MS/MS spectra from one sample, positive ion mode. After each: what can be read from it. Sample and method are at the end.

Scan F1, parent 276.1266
strong (>30%): 67.0546 [C5H7+] 81.0700 [C6H9+] 126.0219 [C2H8NO3S+] 133.1012 151.1117 [C10H15O+] 276.1265 [precursor]
medium (5-30%): 69.0337 [C4H5O+] 69.0702 [C5H9+] 79.0545 [C6H7+] 83.0492 [C5H7O+] 91.0543 [C7H7+] 93.0699 [C7H9+] 95.0492 [C6H7O+] 105.0698 [C8H9+] 107.0857 [C8H11+] 109.0647 [C7H9O+] 109.1010 [C8H13+] 123.1168
weak (<5%): 55.0183 [C3H3O+] 55.0547 81.0336 126.0525
Identity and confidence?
Ion formula C12H22NO4S+; adduct and structure open. Likely class: Fatty Acyls. It comes off at 147 s.

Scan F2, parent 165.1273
strong (>30%): 81.0700 [C6H9+ (loss of C5H8O)] 95.0855 [C7H11+ (loss of C4H6O)] 109.0647 [C7H9O+ (loss of C4H8)] 165.1273 [precursor]
medium (5-30%): 67.0545 [C5H7+ (loss of C6H10O)] 69.0338 [C4H5O+ (loss of C7H12)] 69.0702 [C5H9+ (loss of C6H8O)] 79.0543 [C6H7+ (loss of C5H10O)] 83.0492 [C5H7O+ (loss of C6H10)] 91.0542 [C7H7+ (loss of C4H10O)] 93.0698 [C7H9+ (loss of C4H8O)] 105.0698 [C8H9+ (loss of C3H8O)] 107.0854 [C8H11+ (loss of C3H6O)] 109.1012 [C8H13+ (loss of C3H4O)] 119.0855 [C9H11+ (loss of C2H6O)] 121.1010 123.0803 [C8H11O+ (loss of C3H6)] 123.1166 137.0960 [C9H13O+ (loss of C2H4)] 137.1323 [C10H17+ (loss of CO)] 147.0803 147.1167 [C11H15+ (loss of H2O)]
Annotation?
Ion formula C11H17O+; adduct and structure open. It comes off at 241 s.

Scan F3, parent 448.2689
strong (>30%): 430.2584 [C25H36NO5+ (loss of H2O)] 448.2689 [precursor]
medium (5-30%): 93.0698 [C7H9+] 95.0854 [C7H11+] 96.0443 [C5H6NO+] 105.0696 [C8H9+] 107.0491 [C7H7O+] 107.0852 [C8H11+] 119.0854 [C9H11+] 132.0656 [C5H10NO3+] 135.0803 [C9H11O+] 161.0958 [C11H13O+] 163.1116 [C11H15O+] 174.0763 [C7H12NO4+] 182.0809 [C9H12NO3+] 183.0887 412.2493 [C25H34NO4+ (loss of 2 H2O)]
weak (<5%): 72.0446 [C3H6NO+] 81.0336 [C5H5O+] 95.0490 [C6H7O+] 162.0757 [C6H12NO4+] 402.2643 [C24H36NO4+ (loss of CH2O2)]
What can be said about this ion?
Ion formula C25H38NO6+; adduct and structure open. It comes off at 295 s.

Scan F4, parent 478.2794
strong (>30%): 182.0810 [C9H12NO3+] 478.2789 [precursor]
medium (5-30%): 81.0703 [C6H9+] 93.0697 [C7H9+] 121.1008 133.1006 135.0801 [C9H11O+] 158.8398 196.0968 [C10H14NO3+] 208.0961 [C11H14NO3+] 236.1286 [C13H18NO3+] 250.1795 [C15H24NO2+] 252.1596 [C14H22NO3+] 396.2523 [C25H34NO3+ (loss of CH6O4)] 410.8180 460.2689 [C26H38NO6+ (loss of H2O)]
weak (<5%): 95.0856 [C7H11+] 116.0221 131.0856 [C10H11+] 184.0962 [C9H14NO3+] 190.0682 295.7343
Best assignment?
Likely formula C26H39NO7 ([M+H]+, ion C26H40NO7+). It comes off at 297 s.

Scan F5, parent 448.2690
strong (>30%): 135.0803 [C9H11O+] 430.2586 [C25H36NO5+ (loss of H2O)]
medium (5-30%): 81.0336 [C5H5O+] 81.0700 [C6H9+] 93.0699 [C7H9+] 105.0698 [C8H9+] 107.0490 [C7H7O+] 107.0856 [C8H11+] 119.0856 [C9H11+] 133.1009 145.1010 [C11H13+] 152.0705 [C8H10NO2+] 234.1488 [C14H20NO2+] 252.1591 [C14H22NO3+] 280.1541 [C15H22NO4+] 298.1647 [C15H24NO5+] 338.2470 [C23H32NO+] 366.2427 [C24H32NO2+ (loss of CH6O4)] 384.2533 [C24H34NO3+ (loss of CH2O2 + H2O)] 394.2374 [C25H32NO3+ (loss of 3 H2O)] 412.2477 [C25H34NO4+ (loss of 2 H2O)] 448.2690 [precursor]
What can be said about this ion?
Ion formula C25H38NO6+; adduct and structure open. It comes off at 318 s.

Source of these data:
Source given for the study: environmental samples
Acquired on: Q Exactive
Preparation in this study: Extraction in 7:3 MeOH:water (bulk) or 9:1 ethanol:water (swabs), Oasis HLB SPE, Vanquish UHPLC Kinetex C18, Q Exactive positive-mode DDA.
Method: C18 reversed-phase, positive mode, Q Exactive DDA
Study: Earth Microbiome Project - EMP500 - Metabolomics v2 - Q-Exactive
